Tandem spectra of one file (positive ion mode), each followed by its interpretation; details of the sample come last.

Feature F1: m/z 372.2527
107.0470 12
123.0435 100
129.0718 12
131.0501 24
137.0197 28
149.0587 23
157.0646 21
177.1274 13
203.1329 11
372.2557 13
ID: Composition C23H34NO3+; not identified further. Retention 9.0 min.
Annotated peaks: 123.0435 C7H7O2+ | 131.0501 C9H7O+ | 149.0587 C9H9O2+ | 157.0646 C11H9O+ | 177.1274 C12H17O+ (loss of C11H17NO2) | 372.2557 precursor

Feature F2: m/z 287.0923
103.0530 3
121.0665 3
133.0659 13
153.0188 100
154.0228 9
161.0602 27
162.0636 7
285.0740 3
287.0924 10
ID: Neutral formula C16H14O5 ([M+H]+); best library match isosakuranetin, SMILES O1c2cc(O)cc(O)c2C(=O)CC1c1ccc(OC)cc1. Retention 7.2 min.
Annotated peaks: 103.0530 C8H7+ (loss of C8H8O5) | 121.0665 C8H9O+ (loss of C8H6O4) | 133.0659 C9H9O+ (loss of C7H6O4) | 153.0188 C7H5O4+ (loss of C9H10O) | 161.0602 C10H9O2+ (loss of C6H6O3) | 287.0924 precursor

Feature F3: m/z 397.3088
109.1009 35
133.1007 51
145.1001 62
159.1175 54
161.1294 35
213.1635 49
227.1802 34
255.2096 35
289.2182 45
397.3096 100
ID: Composition C27H41O2+; not identified further. Retention 8.5 min.
Annotated peaks: 109.1009 C8H13+ | 133.1007 C10H13+ | 145.1001 C11H13+ | 159.1175 C12H15+ | 213.1635 C16H21+ (loss of C11H20O2) | 227.1802 C17H23+ (loss of C10H18O2) | 255.2096 C19H27+ (loss of C8H14O2) | 289.2182 C19H29O2+ (loss of C8H12) | 397.3096 precursor

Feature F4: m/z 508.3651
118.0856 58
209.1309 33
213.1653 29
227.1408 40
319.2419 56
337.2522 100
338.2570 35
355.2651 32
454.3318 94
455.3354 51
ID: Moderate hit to Val-CA, C1CC(C(C)CCC(=O)NC(C(=O)O)C(C)C)C2(C)C(O)CC3C(C(O)CC4CC(O)CCC43C)C12; C29H49NO6 as [M+H]+. The formula is firmer than the structure. Retention 7.2 min.
Annotated peaks: 118.0856 C5H12NO2+ | 209.1309 C16H17+ | 213.1653 C16H21+ | 227.1408 C16H19O+ | 454.3318 C29H44NO3+ (loss of 3 H2O) | 455.3354 C26H47O6+ (loss of C3H3N)

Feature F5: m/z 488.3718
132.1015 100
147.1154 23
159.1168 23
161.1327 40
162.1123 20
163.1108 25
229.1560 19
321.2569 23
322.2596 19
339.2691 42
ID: Composition C30H50NO4+; not identified further. Class: Steroids and steroid derivatives. Retention 8.1 min.
Annotated peaks: 132.1015 C6H14NO2+ | 147.1154 C11H15+ | 159.1168 C12H15+ | 161.1327 C12H17+ | 162.1123 C7H16NO3+ | 163.1108 C11H15O+ | 229.1560 C16H21O+ | 339.2691 C24H35O+ (loss of C6H15NO3)

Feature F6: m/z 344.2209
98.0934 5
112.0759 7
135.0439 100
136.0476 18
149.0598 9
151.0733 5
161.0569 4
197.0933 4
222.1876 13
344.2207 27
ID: Composition C21H30NO3+; not identified further. Class: Benzodioxoles. Retention 9.8 min.
Annotated peaks: 112.0759 C6H10NO+ | 135.0439 C8H7O2+ | 149.0598 C9H9O2+ (loss of C12H21NO) | 151.0733 C9H11O2+ (loss of C12H19NO) | 344.2207 precursor

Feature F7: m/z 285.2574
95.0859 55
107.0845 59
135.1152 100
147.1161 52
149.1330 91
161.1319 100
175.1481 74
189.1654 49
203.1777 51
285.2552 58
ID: Composition C21H33+; not identified further. Class: Steroids and steroid derivatives. Retention 8.3 min.
Structure candidates, most likely first: 0.44 pregnanediol, CC(O)C1CCC2C3CCC4CC(O)CCC4(C)C3CCC12C as [M+H-2H2O]+ | 0.04 5alpha-pregnene-3beta-ol, C=CC1CCC2C3CCC4CC(O)CCC4(C)C3CCC12C as [M+H-H2O]+ | 0.52 not listed
Annotated peaks: 95.0859 C7H11+ (loss of C14H22) | 107.0845 C8H11+ (loss of C13H22) | 135.1152 C10H15+ (loss of C11H18) | 147.1161 C11H15+ (loss of C10H18) | 149.1330 C11H17+ (loss of C10H16) | 161.1319 C12H17+ (loss of C9H16) | 175.1481 C13H19+ (loss of C8H14) | 189.1654 C14H21+ (loss of C7H12) | 203.1777 C15H23+ (loss of C6H10) | 285.2552 precursor

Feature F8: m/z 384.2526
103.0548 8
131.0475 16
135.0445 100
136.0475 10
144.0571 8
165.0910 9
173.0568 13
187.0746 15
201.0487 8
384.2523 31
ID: Composition C24H34NO3+; not identified further. Retention 10.9 min.
Annotated peaks: 103.0548 C8H7+ | 131.0475 C9H7O+ | 135.0445 C8H7O2+ | 165.0910 C10H13O2+ | 187.0746 C12H11O2+ (loss of C12H23NO) | 384.2523 precursor

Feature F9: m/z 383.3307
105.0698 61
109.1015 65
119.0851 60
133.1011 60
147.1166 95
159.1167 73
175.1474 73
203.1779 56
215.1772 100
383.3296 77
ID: Composition C27H43O+; not identified further. Class: Steroids and steroid derivatives. Retention 8.4 min.
Annotated peaks: 105.0698 C8H9+ | 109.1015 C8H13+ | 119.0851 C9H11+ | 133.1011 C10H13+ | 147.1166 C11H15+ | 159.1167 C12H15+ | 175.1474 C13H19+ | 203.1779 C15H23+ (loss of C12H20O) | 215.1772 C16H23+ (loss of C11H20O) | 383.3296 precursor

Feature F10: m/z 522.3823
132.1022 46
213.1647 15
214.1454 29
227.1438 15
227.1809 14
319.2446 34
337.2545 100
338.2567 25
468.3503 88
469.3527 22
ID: [M+H]+ of C30H51NO6: Leucocholic acid, CC(C)CC(NC(=O)CCC(C)C1CCC2C3C(O)CC4CC(O)CCC4(C)C3CC(O)C12C)C(=O)O, or an isomer much like it. Retention 7.0 min.
Structure candidates for C30H51NO6 [M+H]+, most likely first: 0.16 Leucocholic acid, CC(C)CC(NC(=O)CCC(C)C1CCC2C3C(O)CC4CC(O)CCC4(C)C3CC(O)C12C)C(=O)O | 0.05 Ile-CA, CCC(C)C(NC(=O)CCC(C)C1CCC2C3C(O)CC4CC(O)CCC4(C)C3CC(O)C12C)C(=O)O | 0.79 not listed
Annotated peaks: 132.1022 C6H14NO2+ | 213.1647 C16H21+ | 214.1454 C11H20NO3+ | 227.1438 C16H19O+ | 227.1809 C17H23+ | 319.2446 C17H35O5+ | 337.2545 C17H37O6+ (loss of C13H15N) | 468.3503 C30H46NO3+ (loss of 3 H2O)

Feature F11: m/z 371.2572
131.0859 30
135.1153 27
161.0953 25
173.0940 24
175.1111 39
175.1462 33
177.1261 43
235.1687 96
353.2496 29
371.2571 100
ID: [M+H]+ of C24H34O3; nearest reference CC(CCC(=O)O)C1CCC2C3=CC=C4CC(=O)CCC4(C)C3CCC21C, or a close isomer. Retention 9.2 min.
Annotated peaks: 131.0859 C10H11+ | 135.1153 C10H15+ | 161.0953 C11H13O+ | 173.0940 C12H13O+ (loss of C12H22O2) | 175.1111 C12H15O+ (loss of C12H20O2) | 175.1462 C13H19+ (loss of C11H16O3) | 177.1261 C12H17O+ (loss of C12H18O2) | 235.1687 C15H23O2+ (loss of C9H12O) | 353.2496 C24H33O2+ (loss of H2O) | 371.2571 precursor

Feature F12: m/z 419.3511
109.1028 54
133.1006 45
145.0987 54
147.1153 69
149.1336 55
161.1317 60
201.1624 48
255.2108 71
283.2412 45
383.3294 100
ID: Composition C27H47O3+; not identified further. Retention 8.1 min.
Annotated peaks: 109.1028 C8H13+ | 133.1006 C10H13+ | 147.1153 C11H15+ | 149.1336 C11H17+ | 161.1317 C12H17+ | 201.1624 C15H21+ | 383.3294 C27H43O+ (loss of 2 H2O)

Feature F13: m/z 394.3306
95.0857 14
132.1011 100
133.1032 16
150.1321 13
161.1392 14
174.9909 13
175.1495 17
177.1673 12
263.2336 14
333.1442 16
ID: Composition C24H44NO3+; not identified further. Retention 11.8 min.
Annotated peaks: 95.0857 C7H11+ | 132.1011 C6H14NO2+ | 175.1495 C13H19+ | 263.2336 C18H31O+ (loss of C6H13NO2)

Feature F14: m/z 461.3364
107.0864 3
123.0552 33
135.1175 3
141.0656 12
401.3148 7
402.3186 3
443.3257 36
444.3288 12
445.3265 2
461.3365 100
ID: Composition C27H45N2O4+; not identified further. Retention 9.0 min.
Annotated peaks: 107.0864 C8H11+ | 123.0552 C6H7N2O+ | 135.1175 C10H15+ | 141.0656 C6H9N2O2+ | 401.3148 C25H41N2O2+ (loss of C2H4O2) | 443.3257 C27H43N2O3+ (loss of H2O) | 461.3365 precursor

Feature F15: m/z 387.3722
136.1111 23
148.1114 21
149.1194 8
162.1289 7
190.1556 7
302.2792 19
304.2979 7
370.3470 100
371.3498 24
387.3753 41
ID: Composition C26H47N2+; not identified further. Retention 10.6 min.
Annotated peaks: 136.1111 C9H14N+ | 148.1114 C10H14N+ | 162.1289 C11H16N+ | 304.2979 C21H38N+ (loss of C5H9N) | 370.3470 C26H44N+ (loss of NH3) | 387.3753 precursor

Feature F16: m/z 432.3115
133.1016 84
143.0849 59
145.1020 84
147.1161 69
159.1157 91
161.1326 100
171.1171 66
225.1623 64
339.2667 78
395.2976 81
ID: Composition C26H42NO4+; not identified further. Retention 8.0 min.
Structure candidates for C26H41NO4 [M+H]+, most likely first: 0.24 CC(CCC(=O)NCC(=O)O)C1CCC2C3CC=C4CC(O)CCC4(C)C3CCC12C | 0.76 not listed
Annotated peaks: 133.1016 C10H13+ | 143.0849 C11H11+ | 145.1020 C11H13+ | 147.1161 C11H15+ | 159.1157 C12H15+ | 161.1326 C12H17+ | 171.1171 C13H15+ | 225.1623 C17H21+ | 339.2667 C24H35O+ (loss of C2H7NO3)

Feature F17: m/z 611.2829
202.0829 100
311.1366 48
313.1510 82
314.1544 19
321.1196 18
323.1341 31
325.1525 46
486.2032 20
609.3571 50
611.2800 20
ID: Ion C33H40N4NaO6+, likely [M+Na]+ of C33H40N4O6; structure open. Class: Tetrapyrroles and derivatives. Retention 10.1 min.
Structure candidates for C33H40N4O6 [M+Na]+, most likely first: 0.28 C=CC1=C(C)C(Cc2[nH]c(Cc3[nH]c(CC4NC(=O)C(C)=C4C=C)c(C)c3CCC(=O)O)c(CCC(=O)O)c2C)NC1=O | 0.72 not listed

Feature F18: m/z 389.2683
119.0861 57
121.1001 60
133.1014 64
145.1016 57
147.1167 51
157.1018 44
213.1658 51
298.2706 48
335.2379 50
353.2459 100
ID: [M+H]+ of C24H36O4; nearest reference C12CCC3(C)C(C(C)CCC(=O)O)CCC3C1C(=O)CC1CC(=O)CCC12C, or a close isomer. Retention 8.0 min.
Annotated peaks: 119.0861 C9H11+ | 121.1001 C9H13+ | 133.1014 C10H13+ | 145.1016 C11H13+ | 147.1167 C11H15+ | 157.1018 C12H13+ | 213.1658 C16H21+ (loss of C8H16O4) | 335.2379 C24H31O+ (loss of 3 H2O) | 353.2459 C24H33O2+ (loss of 2 H2O)

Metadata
The study covers: Homo sapiens, Rattus norvegicus
MS platform: maXis
Preparation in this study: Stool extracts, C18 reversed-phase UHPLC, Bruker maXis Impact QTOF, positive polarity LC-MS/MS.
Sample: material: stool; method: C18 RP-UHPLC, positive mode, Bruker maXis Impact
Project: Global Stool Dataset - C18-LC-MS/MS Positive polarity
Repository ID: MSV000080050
